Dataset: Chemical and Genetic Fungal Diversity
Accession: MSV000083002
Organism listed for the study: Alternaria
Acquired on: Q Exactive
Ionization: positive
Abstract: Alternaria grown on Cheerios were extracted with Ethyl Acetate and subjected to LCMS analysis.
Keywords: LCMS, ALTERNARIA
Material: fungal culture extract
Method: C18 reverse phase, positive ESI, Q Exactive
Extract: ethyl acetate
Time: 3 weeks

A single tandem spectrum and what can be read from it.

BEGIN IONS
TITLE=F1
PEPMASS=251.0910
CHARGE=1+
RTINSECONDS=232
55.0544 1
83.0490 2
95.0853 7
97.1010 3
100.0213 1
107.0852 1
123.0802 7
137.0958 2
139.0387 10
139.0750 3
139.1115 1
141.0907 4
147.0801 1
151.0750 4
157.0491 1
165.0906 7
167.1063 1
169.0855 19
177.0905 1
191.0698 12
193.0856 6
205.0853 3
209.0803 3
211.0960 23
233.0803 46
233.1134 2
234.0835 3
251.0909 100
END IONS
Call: Composition C13H15O5+; not identified further.
